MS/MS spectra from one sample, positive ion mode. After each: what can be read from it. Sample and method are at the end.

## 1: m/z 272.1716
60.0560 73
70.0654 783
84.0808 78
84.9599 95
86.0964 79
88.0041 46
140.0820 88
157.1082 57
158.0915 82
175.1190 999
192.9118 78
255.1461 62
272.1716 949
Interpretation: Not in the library, but it fragments like 2-(2-amino-5-carbamimidamidopentanamido)-3-methylpentanoic acid (CCC(C)C(NC(=O)C(N)CCCN=C(N)N)C(=O)O) offset by -16.0313 = -CH4. Likely C11H21N5O3, observed as [M+H]+. The link is tentative. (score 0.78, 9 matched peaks). RT = 0.7 min.
Peak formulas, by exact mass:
272.1716 C11H22N5O3+ precursor
175.1190 C6H15N4O2+
158.0915 C6H12N3O2+
157.1082 C6H13N4O+
140.0820 C6H10N3O+
86.0964 C5H12N+
84.0808 C5H10N+
70.0654 C4H8N+

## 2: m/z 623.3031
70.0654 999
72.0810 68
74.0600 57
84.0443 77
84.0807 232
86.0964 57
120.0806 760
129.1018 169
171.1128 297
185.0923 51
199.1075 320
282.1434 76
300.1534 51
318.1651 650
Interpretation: Ion C28H43N6O10+, likely [M+H]+ of C28H42N6O10; structure open. Likely class: Polypeptides. RT = 2.5 min.
Peak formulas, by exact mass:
318.1651 C13H24N3O6+
199.1075 C9H15N2O3+
185.0923 C8H13N2O3+
171.1128 C8H15N2O2+
129.1018 C6H13N2O+
120.0806 C8H10N+
86.0964 C5H12N+
84.0807 C5H10N+
84.0443 C4H6NO+
74.0600 C3H8NO+
72.0810 C4H10N+
70.0654 C4H8N+

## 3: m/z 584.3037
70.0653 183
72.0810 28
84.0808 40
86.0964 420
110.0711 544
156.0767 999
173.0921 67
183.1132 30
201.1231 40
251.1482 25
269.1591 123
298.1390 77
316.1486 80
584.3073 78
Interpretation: Composition C25H42N7O9+; not identified further. Likely class: Polypeptides. RT = 2.4 min.
Peak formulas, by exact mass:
584.3073 C25H42N7O9+ precursor
298.1390 C13H20N3O5+
269.1591 C11H25O7+
201.1231 C9H17N2O3+
173.0921 C7H13N2O3+
156.0767 C6H10N3O2+
110.0711 C5H8N3+
86.0964 C5H12N+
84.0808 C5H10N+
70.0653 C4H8N+

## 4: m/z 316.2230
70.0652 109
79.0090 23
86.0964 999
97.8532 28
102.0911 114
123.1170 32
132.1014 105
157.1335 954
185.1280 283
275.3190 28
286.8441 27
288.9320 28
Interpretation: Ion C15H30N3O4+, likely [M+H]+ of C15H29N3O4; structure open. RT = 2.7 min.
Structure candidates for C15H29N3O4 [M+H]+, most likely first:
Ala-Ile-Ile, CCC(C)C(NC(=O)C(NC(=O)C(C)N)C(C)CC)C(=O)O 0.08
Ala-Ile-Leu, CCC(C)C(NC(=O)C(C)N)C(=O)NC(CC(C)C)C(=O)O 0.06
Ala-Leu-Ile, CCC(C)C(NC(=O)C(CC(C)C)NC(=O)C(C)N)C(=O)O 0.05
Ala-Leu-Leu, CC(C)CC(NC(=O)C(CC(C)C)NC(=O)C(C)N)C(=O)O 0.03
something else 0.78
Peak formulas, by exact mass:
185.1280 C9H17N2O2+
157.1335 C8H17N2O+
132.1014 C6H14NO2+
102.0911 C5H12NO+
86.0964 C5H12N+
70.0652 C4H8N+

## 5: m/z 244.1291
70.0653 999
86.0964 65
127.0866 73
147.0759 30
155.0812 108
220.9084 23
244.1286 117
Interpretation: Ion C10H18N3O4+, likely [M+H]+ of C10H17N3O4; structure open. Likely class: Carboxylic acids and derivatives. RT = 2.6 min.
Structure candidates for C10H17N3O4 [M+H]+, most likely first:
Pro-Gly-Ala, CC(NC(=O)CNC(=O)C1CCCN1)C(=O)O 0.46
something else 0.54
Peak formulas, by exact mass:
244.1286 C10H18N3O4+ precursor
155.0812 C7H11N2O2+
127.0866 C6H11N2O+
86.0964 C5H12N+
70.0653 C4H8N+

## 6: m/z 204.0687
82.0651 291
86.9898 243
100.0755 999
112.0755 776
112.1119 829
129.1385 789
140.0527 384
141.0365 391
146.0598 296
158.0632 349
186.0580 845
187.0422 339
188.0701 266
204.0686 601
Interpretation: Tentative composition C8H14NO3S+. RT = 1.0 min.
Peak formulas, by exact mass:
204.0686 C8H14NO3S+ precursor
187.0422 C8H11O3S+
186.0580 C8H12NO2S+
158.0632 C7H12NOS+
141.0365 C7H9OS+
140.0527 C7H10NS+
112.1119 C7H14N+
112.0755 C6H10NO+
100.0755 C5H10NO+
86.9898 C3H3OS+
82.0651 C5H8N+

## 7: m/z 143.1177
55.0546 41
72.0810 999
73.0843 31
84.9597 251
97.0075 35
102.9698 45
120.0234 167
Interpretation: Composition C7H15N2O+; not identified further. May be an in-source fragment. RT = 2.6 min.
Peak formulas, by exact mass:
72.0810 C4H10N+
55.0546 C4H7+

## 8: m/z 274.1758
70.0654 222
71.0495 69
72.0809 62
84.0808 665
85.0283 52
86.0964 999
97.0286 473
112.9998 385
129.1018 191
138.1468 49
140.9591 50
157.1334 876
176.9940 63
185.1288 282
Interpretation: Ion C12H24N3O4+, likely [M+H]+ of C12H23N3O4; structure open. RT = 0.6 min.
Structure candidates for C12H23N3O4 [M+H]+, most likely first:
Ala-Leu-Ala, CC(C)CC(NC(=O)C(C)N)C(=O)NC(C)C(=O)O 0.17
Ala-Ile-Ala, CCC(C)C(NC(=O)C(C)N)C(=O)NC(C)C(=O)O 0.10
Ala-Ala-Ile, CCC(C)C(NC(=O)C(C)NC(=O)C(C)N)C(=O)O 0.07
Leu-Ala-Ala, CC(C)CC(N)C(=O)NC(C)C(=O)NC(C)C(=O)O 0.04
something else 0.62
Peak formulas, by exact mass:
185.1288 C9H17N2O2+
157.1334 C8H17N2O+
129.1018 C6H13N2O+
97.0286 C5H5O2+
86.0964 C5H12N+
85.0283 C4H5O2+
84.0808 C5H10N+
72.0809 C4H10N+
71.0495 C4H7O+
70.0654 C4H8N+

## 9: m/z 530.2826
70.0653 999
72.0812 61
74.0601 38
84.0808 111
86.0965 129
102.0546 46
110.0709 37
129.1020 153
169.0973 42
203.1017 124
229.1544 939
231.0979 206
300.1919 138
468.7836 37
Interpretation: Ion C23H40N5O9+, likely [M+H]+ of C23H39N5O9; structure open. Likely class: Polypeptides. RT = 2.3 min.
Peak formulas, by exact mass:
300.1919 C14H26N3O4+
231.0979 C9H15N2O5+
229.1544 C11H21N2O3+
203.1017 C8H15N2O4+
169.0973 C8H13N2O2+
129.1020 C6H13N2O+
102.0546 C4H8NO2+
86.0965 C5H12N+
84.0808 C5H10N+
72.0812 C4H10N+
70.0653 C4H8N+

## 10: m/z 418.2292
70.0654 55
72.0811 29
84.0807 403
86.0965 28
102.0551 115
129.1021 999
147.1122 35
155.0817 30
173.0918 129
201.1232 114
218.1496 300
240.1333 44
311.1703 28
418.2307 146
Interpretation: Ion C17H32N5O7+, likely [M+H]+ of C17H31N5O7; structure open. Likely class: Polypeptides. RT = 1.9 min.
Peak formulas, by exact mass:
418.2307 C17H32N5O7+ precursor
240.1333 C11H18N3O3+
218.1496 C9H20N3O3+
201.1232 C9H17N2O3+
173.0918 C7H13N2O3+
129.1021 C6H13N2O+
102.0551 C4H8NO2+
84.0807 C5H10N+
70.0654 C4H8N+

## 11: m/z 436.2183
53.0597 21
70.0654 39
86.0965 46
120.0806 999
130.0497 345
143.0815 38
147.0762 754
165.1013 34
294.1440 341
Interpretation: Ion C20H30N5O6+, likely [M+H]+ of C20H29N5O6; structure open. Likely class: Polypeptides. RT = 0.8 min.
Structure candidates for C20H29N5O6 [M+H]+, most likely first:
CC(N)C(=O)NC(C)C(=O)NC(Cc1ccccc1)C(=O)NC(CCC(N)=O)C(=O)O (in silico) 0.20
something else 0.80
Peak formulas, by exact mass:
294.1440 C14H20N3O4+
147.0762 C5H11N2O3+
130.0497 C5H8NO3+
120.0806 C8H10N+
86.0965 C5H12N+

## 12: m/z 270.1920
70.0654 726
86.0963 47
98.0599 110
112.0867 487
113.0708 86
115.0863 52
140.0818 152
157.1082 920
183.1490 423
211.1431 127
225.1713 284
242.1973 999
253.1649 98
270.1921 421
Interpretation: Composition C12H24N5O2+; not identified further. Likely class: Carboxylic acids and derivatives. RT = 2.1 min.
Peak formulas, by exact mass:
270.1921 C12H24N5O2+ precursor
253.1649 C12H21N4O2+
242.1973 C11H24N5O+
225.1713 C11H21N4O+
211.1431 C11H19N2O2+
183.1490 C10H19N2O+
157.1082 C6H13N4O+
140.0818 C6H10N3O+
115.0863 C5H11N2O+
113.0708 C5H9N2O+
112.0867 C5H10N3+
98.0599 C5H8NO+
86.0963 C5H12N+
70.0654 C4H8N+

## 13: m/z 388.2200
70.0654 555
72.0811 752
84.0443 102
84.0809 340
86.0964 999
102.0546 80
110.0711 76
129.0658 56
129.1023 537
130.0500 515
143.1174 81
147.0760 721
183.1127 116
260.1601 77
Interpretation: Composition C16H30N5O6+; not identified further. RT = 0.5 min.
Peak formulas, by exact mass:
260.1601 C11H22N3O4+
183.1127 C9H15N2O2+
147.0760 C5H11N2O3+
143.1174 C7H15N2O+
130.0500 C5H8NO3+
129.1023 C6H13N2O+
129.0658 C5H9N2O2+
110.0711 C5H8N3+
102.0546 C4H8NO2+
86.0964 C5H12N+
84.0809 C5H10N+
84.0443 C4H6NO+
72.0811 C4H10N+
70.0654 C4H8N+

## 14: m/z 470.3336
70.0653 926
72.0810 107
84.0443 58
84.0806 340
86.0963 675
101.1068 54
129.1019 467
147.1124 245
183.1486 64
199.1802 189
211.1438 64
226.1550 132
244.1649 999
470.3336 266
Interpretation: Ion C23H44N5O5+, likely [M+H]+ of C23H43N5O5; structure open. RT = 2.4 min.
Peak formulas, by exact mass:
470.3336 C23H44N5O5+ precursor
244.1649 C11H22N3O3+
226.1550 C11H20N3O2+
211.1438 C11H19N2O2+
199.1802 C11H23N2O+
183.1486 C10H19N2O+
147.1124 C6H15N2O2+
129.1019 C6H13N2O+
101.1068 C5H13N2+
86.0963 C5H12N+
84.0806 C5H10N+
84.0443 C4H6NO+
72.0810 C4H10N+
70.0653 C4H8N+

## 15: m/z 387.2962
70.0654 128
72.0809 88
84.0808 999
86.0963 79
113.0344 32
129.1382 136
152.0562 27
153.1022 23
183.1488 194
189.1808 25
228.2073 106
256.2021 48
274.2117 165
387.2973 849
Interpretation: Ion C19H39N4O4+, likely [M+H]+ of C19H38N4O4; structure open. RT = 0.7 min.
Peak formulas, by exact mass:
387.2973 C19H39N4O4+ precursor
274.2117 C13H28N3O3+
256.2021 C13H26N3O2+
228.2073 C12H26N3O+
183.1488 C10H19N2O+
129.1382 C7H17N2+
86.0963 C5H12N+
84.0808 C5H10N+
72.0809 C4H10N+
70.0654 C4H8N+

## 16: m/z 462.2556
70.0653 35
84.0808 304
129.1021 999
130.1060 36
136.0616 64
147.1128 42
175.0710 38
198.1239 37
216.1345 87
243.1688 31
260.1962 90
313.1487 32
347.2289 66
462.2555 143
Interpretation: Ion C19H36N5O8+, likely [M+H]+ of C19H35N5O8; structure open. Likely class: Polypeptides. RT = 0.5 min.
Structure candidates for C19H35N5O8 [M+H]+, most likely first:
CC(C)CC(NC(=O)C(CCCCN)NC(=O)C(CO)NC(=O)C(N)CC(=O)O)C(=O)O (in silico) 0.14
CCC(C)C(NC(=O)C(CCCCN)NC(=O)C(CO)NC(=O)C(N)CC(=O)O)C(=O)O (in silico) 0.07
something else 0.79
Peak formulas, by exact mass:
462.2555 C19H36N5O8+ precursor
347.2289 C15H31N4O5+
260.1962 C12H26N3O3+
216.1345 C9H18N3O3+
147.1128 C6H15N2O2+
136.0616 C5H6N5+
129.1021 C6H13N2O+
84.0808 C5H10N+

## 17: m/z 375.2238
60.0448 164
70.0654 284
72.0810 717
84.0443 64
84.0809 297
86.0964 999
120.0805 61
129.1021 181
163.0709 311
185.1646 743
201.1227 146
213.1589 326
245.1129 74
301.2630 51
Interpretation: Ion C16H31N4O6+, likely [M+H]+ of C16H30N4O6; structure open. Likely class: Polypeptides. RT = 0.6 min.
Peak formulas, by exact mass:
245.1129 C10H17N2O5+
213.1589 C11H21N2O2+
201.1227 C9H17N2O3+
185.1646 C10H21N2O+
163.0709 C5H11N2O4+
129.1021 C6H13N2O+
120.0805 C8H10N+
86.0964 C5H12N+
84.0809 C5H10N+
84.0443 C4H6NO+
72.0810 C4H10N+
70.0654 C4H8N+
60.0448 C2H6NO+

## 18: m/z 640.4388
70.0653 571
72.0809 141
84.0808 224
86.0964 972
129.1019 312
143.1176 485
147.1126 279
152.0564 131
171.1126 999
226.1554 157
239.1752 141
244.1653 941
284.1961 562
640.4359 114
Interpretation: Ion C31H58N7O7+, likely [M+H]+ of C31H57N7O7; structure open. RT = 2.6 min.
Peak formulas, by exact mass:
640.4359 C31H58N7O7+ precursor
284.1961 C14H26N3O3+
244.1653 C11H22N3O3+
239.1752 C13H23N2O2+
226.1554 C11H20N3O2+
171.1126 C8H15N2O2+
152.0564 C5H6N5O+
147.1126 C6H15N2O2+
143.1176 C7H15N2O+
129.1019 C6H13N2O+
86.0964 C5H12N+
84.0808 C5H10N+
72.0809 C4H10N+
70.0653 C4H8N+

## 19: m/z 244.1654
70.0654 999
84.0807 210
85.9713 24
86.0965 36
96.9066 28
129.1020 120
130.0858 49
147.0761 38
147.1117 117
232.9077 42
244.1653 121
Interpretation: Ion C11H22N3O3+, likely [M+H]+ of C11H21N3O3; structure open. Likely class: Carboxylic acids and derivatives. RT = 2.6 min.
Structure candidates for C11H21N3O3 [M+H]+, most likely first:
Lysylproline, NCCCCC(N)C(=O)N1CCCC1C(=O)O 0.08
prolyllysine, NCCCCC(NC(=O)C1CCCN1)C(=O)O 0.08
something else 0.84
Peak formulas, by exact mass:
244.1653 C11H22N3O3+ precursor
147.1117 C6H15N2O2+
130.0858 C6H12NO2+
129.1020 C6H13N2O+
84.0807 C5H10N+
70.0654 C4H8N+

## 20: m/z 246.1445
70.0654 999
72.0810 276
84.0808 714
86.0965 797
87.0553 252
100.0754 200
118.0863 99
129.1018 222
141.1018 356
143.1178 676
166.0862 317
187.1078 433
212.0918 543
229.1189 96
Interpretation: Ion C10H20N3O4+, likely [M+H]+ of C10H19N3O4; structure open. Likely class: Carboxylic acids and derivatives. RT = 0.5 min.
Peak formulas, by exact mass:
229.1189 C10H17N2O4+
187.1078 C8H15N2O3+
166.0862 C9H12NO2+
143.1178 C7H15N2O+
141.1018 C7H13N2O+
129.1018 C6H13N2O+
118.0863 C5H12NO2+
100.0754 C5H10NO+
87.0553 C3H7N2O+
86.0965 C5H12N+
84.0808 C5H10N+
72.0810 C4H10N+
70.0654 C4H8N+

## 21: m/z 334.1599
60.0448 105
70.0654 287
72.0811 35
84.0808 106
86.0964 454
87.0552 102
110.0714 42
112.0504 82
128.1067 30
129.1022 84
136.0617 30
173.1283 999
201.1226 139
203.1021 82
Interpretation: Ion C13H24N3O7+, likely [M+H]+ of C13H23N3O7; structure open. RT = 0.5 min.
Peak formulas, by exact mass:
203.1021 C8H15N2O4+
201.1226 C9H17N2O3+
173.1283 C8H17N2O2+
129.1022 C6H13N2O+
112.0504 C4H6N3O+
110.0714 C5H8N3+
87.0552 C3H7N2O+
86.0964 C5H12N+
84.0808 C5H10N+
70.0654 C4H8N+
60.0448 C2H6NO+

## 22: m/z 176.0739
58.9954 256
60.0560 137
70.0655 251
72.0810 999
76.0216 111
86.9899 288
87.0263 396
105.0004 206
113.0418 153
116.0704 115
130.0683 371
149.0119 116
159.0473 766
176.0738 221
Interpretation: Ion C7H14NO2S+, likely [M+H]+ of C7H13NO2S; structure open. Likely class: Carboxylic acids and derivatives. RT = 0.7 min.
Structure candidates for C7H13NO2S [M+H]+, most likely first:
2-propyl-1,3-thiazolidine-4-carboxylic acid, CCCC1NC(C(=O)O)CS1 0.42
2-propan-2-yl-1,3-thiazolidine-4-carboxylic acid, CC(C)C1NC(C(=O)O)CS1 0.15
something else 0.43
Peak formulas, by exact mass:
176.0738 C7H14NO2S+ precursor
159.0473 C7H11O2S+
130.0683 C6H12NS+
116.0704 C5H10NO2+
113.0418 C6H9S+
105.0004 C3H5O2S+
87.0263 C4H7S+
86.9899 C3H3OS+
76.0216 C2H6NS+
72.0810 C4H10N+
70.0655 C4H8N+
58.9954 C2H3S+

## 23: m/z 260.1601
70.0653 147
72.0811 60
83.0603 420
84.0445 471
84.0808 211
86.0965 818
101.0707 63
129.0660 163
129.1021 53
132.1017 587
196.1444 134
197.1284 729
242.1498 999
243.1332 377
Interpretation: Ion C11H22N3O4+, likely [M+H]+ of C11H21N3O4; structure open. Likely class: Carboxylic acids and derivatives. RT = 0.6 min.
Structure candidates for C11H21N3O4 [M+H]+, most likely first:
Gln-Ile, CCC(C)C(NC(=O)C(N)CCC(N)=O)C(=O)O 0.10
Gln-Leu, CC(C)CC(NC(=O)C(N)CCC(N)=O)C(=O)O 0.06
something else 0.84
Peak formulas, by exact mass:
243.1332 C11H19N2O4+
242.1498 C11H20N3O3+
197.1284 C10H17N2O2+
196.1444 C10H18N3O+
132.1017 C6H14NO2+
129.1021 C6H13N2O+
129.0660 C5H9N2O2+
101.0707 C4H9N2O+
86.0965 C5H12N+
84.0808 C5H10N+
84.0445 C4H6NO+
83.0603 C4H7N2+
72.0811 C4H10N+
70.0653 C4H8N+

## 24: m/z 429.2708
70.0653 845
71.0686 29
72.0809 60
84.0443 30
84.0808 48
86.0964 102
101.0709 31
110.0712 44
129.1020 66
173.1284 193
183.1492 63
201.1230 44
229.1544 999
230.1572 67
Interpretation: Ion C20H37N4O6+, likely [M+H]+ of C20H36N4O6; structure open. RT = 2.5 min.
Structure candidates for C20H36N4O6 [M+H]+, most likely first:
CCC(C)C(NC(=O)C1CCCN1C(=O)C(NC(=O)C(N)C(C)O)C(C)C)C(=O)O (in silico) 0.09
CC(C)CC(NC(=O)C1CCCN1C(=O)C(NC(=O)C(N)C(C)O)C(C)C)C(=O)O (in silico) 0.03
something else 0.88
Peak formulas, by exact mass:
229.1544 C11H21N2O3+
201.1230 C9H17N2O3+
183.1492 C10H19N2O+
173.1284 C8H17N2O2+
129.1020 C6H13N2O+
110.0712 C5H8N3+
86.0964 C5H12N+
84.0808 C5H10N+
72.0809 C4H10N+
70.0653 C4H8N+

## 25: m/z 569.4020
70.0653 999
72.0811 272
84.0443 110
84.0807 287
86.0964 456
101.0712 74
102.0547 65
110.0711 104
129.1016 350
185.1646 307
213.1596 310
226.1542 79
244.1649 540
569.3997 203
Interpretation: Composition C28H53N6O6+; not identified further. Likely class: Polypeptides. RT = 2.5 min.
Peak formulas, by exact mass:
569.3997 C28H53N6O6+ precursor
244.1649 C11H22N3O3+
226.1542 C11H20N3O2+
213.1596 C11H21N2O2+
185.1646 C10H21N2O+
129.1016 C6H13N2O+
110.0711 C5H8N3+
102.0547 C4H8NO2+
101.0712 C4H9N2O+
86.0964 C5H12N+
84.0807 C5H10N+
84.0443 C4H6NO+
72.0811 C4H10N+
70.0653 C4H8N+

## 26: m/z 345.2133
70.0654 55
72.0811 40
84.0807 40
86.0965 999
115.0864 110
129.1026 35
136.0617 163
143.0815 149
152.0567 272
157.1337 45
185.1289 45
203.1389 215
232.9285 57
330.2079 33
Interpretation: Ion C15H29N4O5+, likely [M+H]+ of C15H28N4O5; structure open. Likely class: Polypeptides. RT = 0.7 min.
Structure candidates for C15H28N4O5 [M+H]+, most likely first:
CC(C)CC(NC(=O)C(C)NC(=O)C(C)N)C(=O)NC(C)C(=O)O (in silico) 0.13
CCC(C)C(NC(=O)C(C)NC(=O)C(C)N)C(=O)NC(C)C(=O)O (in silico) 0.07
something else 0.80
Peak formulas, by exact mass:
203.1389 C9H19N2O3+
185.1289 C9H17N2O2+
157.1337 C8H17N2O+
143.0815 C6H11N2O2+
115.0864 C5H11N2O+
86.0965 C5H12N+
70.0654 C4H8N+

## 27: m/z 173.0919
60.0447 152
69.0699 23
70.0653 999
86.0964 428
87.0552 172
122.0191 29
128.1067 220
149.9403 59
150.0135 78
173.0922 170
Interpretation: Composition C7H13N2O3+; not identified further. Likely class: Carboxylic acids and derivatives. RT = 2.5 min.
Peak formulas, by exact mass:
173.0922 C7H13N2O3+ precursor
87.0552 C3H7N2O+
86.0964 C5H12N+
70.0653 C4H8N+
60.0447 C2H6NO+

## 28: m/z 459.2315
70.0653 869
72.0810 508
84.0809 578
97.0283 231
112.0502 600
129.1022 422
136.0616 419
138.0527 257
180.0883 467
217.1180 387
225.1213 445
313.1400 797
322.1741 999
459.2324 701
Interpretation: Ion C20H32N6NaO5+, likely [M+Na]+ of C20H32N6O5; structure open. Likely class: Polypeptides. Another ion of the same compound would help confirm this. RT = 0.5 min.
Peak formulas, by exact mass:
459.2324 C20H32N6NaO5+ precursor
322.1741 C14H25N3NaO4+
225.1213 C9H18N2NaO3+
217.1180 C9H17N2O4+
180.0883 C7H10N5O+
138.0527 C5H9NNaO2+
136.0616 C5H6N5+
129.1022 C6H13N2O+
112.0502 C4H6N3O+
97.0283 C5H5O2+
84.0809 C5H10N+
72.0810 C4H10N+
70.0653 C4H8N+

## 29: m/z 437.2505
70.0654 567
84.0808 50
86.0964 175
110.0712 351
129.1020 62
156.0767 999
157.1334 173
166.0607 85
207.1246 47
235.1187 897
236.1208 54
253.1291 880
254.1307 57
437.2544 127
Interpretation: Ion C20H33N6O5+, likely [M+H]+ of C20H32N6O5; structure open. RT = 0.5 min.
Structure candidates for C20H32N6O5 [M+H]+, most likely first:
CCC(C)C(NC(=O)C(C)N)C(=O)N1CCCC1C(=O)NC(Cc1cnc[nH]1)C(=O)O (in silico) 0.08
CC(C)CC(NC(=O)C(C)N)C(=O)N1CCCC1C(=O)NC(Cc1cnc[nH]1)C(=O)O (in silico) 0.07
something else 0.85
Peak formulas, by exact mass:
437.2544 C20H33N6O5+ precursor
253.1291 C11H17N4O3+
235.1187 C11H15N4O2+
207.1246 C10H15N4O+
166.0607 C7H8N3O2+
157.1334 C8H17N2O+
156.0767 C6H10N3O2+
129.1020 C6H13N2O+
110.0712 C5H8N3+
86.0964 C5H12N+
84.0808 C5H10N+
70.0654 C4H8N+

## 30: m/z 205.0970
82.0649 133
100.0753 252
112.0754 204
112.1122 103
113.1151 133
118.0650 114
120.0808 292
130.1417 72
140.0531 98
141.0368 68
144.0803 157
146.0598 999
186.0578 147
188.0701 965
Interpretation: Ion C11H13N2O2+, likely [M+H]+ of C11H12N2O2; structure open. RT = 0.8 min.
Structure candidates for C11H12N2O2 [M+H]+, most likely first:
2-(1H-indol-3-ylmethylamino)acetic acid, O=C(O)CNCc1c[nH]c2ccccc12 0.21
Tryptophan, NC(Cc1c[nH]c2ccccc12)C(=O)O 0.14
something else 0.65
Peak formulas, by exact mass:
188.0701 C11H10NO2+
146.0598 C9H8NO+
144.0803 C10H10N+
120.0808 C8H10N+
118.0650 C8H8N+
112.0754 C6H10NO+
100.0753 C5H10NO+
82.0649 C5H8N+

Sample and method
Source: Mus musculus
Mass spectrometer: Q Exactive
Preparation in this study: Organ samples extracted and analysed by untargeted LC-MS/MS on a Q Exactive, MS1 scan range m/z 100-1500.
Sex: female
Material: spleen
Study: ABX 3D Mouse Plates 22-28
